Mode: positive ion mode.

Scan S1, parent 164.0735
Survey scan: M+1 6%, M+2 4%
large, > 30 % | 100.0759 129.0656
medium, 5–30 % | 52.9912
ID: The ion is C6H14NO2S+. Confidence 0.93. tR 127 s. CE 53.
Peaks: 100.0759: C5H10NO+ (loss of CH4OS)

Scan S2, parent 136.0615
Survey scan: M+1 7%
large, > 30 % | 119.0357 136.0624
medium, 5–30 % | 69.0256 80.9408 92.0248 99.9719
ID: The ion is C5H6N5+. Confidence 1.00. tR 130 s. CE 53.
Peaks: 92.0248: C4H2N3+ (loss of CH4N2) | 119.0357: C5H3N4+ (loss of NH3) | 136.0624: C5H6N5+ precursor

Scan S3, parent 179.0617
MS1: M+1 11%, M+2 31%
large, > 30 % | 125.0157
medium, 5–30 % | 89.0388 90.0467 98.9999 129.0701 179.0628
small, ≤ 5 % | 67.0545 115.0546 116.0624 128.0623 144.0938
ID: The ion is C11H12Cl+. Likely class: Benzene and substituted derivatives. May be an in-source fragment. Confidence 0.99. tR 129 s. CE 53.
Peaks: 89.0388: C7H5+ (loss of C4H7Cl) | 98.9999: C5H4Cl+ (loss of C6H8) | 115.0546: C9H7+ (loss of C2H5Cl) | 125.0157: C7H6Cl+ (loss of C4H6) | 129.0701: C10H9+ (loss of CH3Cl) | 179.0628: C11H12Cl+ precursor

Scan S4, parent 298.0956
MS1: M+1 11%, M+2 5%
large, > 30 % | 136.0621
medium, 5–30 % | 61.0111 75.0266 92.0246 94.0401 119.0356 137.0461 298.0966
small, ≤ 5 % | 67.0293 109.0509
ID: [M+H]+, C11H15N5O3S, CSCC1OC(n2cnc3c(N)ncnc32)C(O)C1O, 5'-methylthioadenosine [level 2]. tR 127 s. CE 53.
Peaks: 61.0111: C2H5S+ | 67.0293: C3H3N2+ | 75.0266: C3H7S+ | 92.0246: C4H2N3+ | 94.0401: C4H4N3+ | 109.0509: C4H5N4+ | 119.0356: C5H3N4+ | 136.0621: C5H6N5+ protonated adenine | 137.0461: C5H5N4O+ | 298.0966: C11H16N5O3S+ precursor

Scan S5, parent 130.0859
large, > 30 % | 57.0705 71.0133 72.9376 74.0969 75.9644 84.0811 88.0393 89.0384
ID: The ion is C6H12NO2+. Confidence 0.97. tR 137 s. CE 53.
Peaks: 57.0705: C4H9+ (loss of C2H3NO2) | 71.0133: C3H3O2+ (loss of C3H9N) | 74.0969: C4H12N+ (loss of C2O2) | 84.0811: C5H10N+ (loss of CH2O2) | 88.0393: C3H6NO2+ (loss of C3H6)

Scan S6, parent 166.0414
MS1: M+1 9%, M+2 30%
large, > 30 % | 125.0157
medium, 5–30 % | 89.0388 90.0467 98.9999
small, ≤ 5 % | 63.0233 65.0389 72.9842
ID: The ion is C9H9ClN+. Confidence 0.99. tR 126 s. CE 53.
Peaks: 89.0388: C7H5+ (loss of C2H4ClN) | 90.0467: C7H6+• | 98.9999: C5H4Cl+ (loss of C4H5N) | 125.0157: C7H6Cl+ (loss of C2H3N)

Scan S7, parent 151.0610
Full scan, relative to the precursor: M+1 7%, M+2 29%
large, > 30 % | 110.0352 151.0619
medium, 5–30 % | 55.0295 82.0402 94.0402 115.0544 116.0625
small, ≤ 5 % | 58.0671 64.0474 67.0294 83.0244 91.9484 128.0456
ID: The ion is C6H7N4O+. Confidence 1.00. tR 126 s. CE 53.
Peaks: 55.0295: C2H3N2+ (loss of C4H4N2O) | 67.0294: C3H3N2+ (loss of C3H4N2O) | 82.0402: C3H4N3+ (loss of C3H3NO) | 83.0244: C3H3N2O+ (loss of C3H4N2) | 94.0402: C4H4N3+ (loss of C2H3NO) | 110.0352: C4H4N3O+ (loss of C2H3N) | 151.0619: C6H7N4O+ precursor

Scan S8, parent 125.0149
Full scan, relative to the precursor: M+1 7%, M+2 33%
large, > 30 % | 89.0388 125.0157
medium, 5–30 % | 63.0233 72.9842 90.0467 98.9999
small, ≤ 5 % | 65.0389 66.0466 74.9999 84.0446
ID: The ion is C7H6Cl+. Confidence 0.99. tR 126 s. CE 53.
Peaks: 63.0233: C5H3+ (loss of C2H3Cl) | 65.0389: C5H5+ (loss of C2HCl) | 72.9842: C3H2Cl+ (loss of C4H4) | 89.0388: C7H5+ (loss of HCl) | 90.0467: C7H6+• | 98.9999: C5H4Cl+ (loss of C2H2) | 125.0157: C7H6Cl+ precursor

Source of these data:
Sample origin: Rattus norvegicus
Instrument: Thermo Q Exactive Orbitrap
Run details: treatment: fluoxetine; time: 3 weeks treatment; material: serum; health: control (group housed); dose: 15 mg/kg/day; group: Control
Data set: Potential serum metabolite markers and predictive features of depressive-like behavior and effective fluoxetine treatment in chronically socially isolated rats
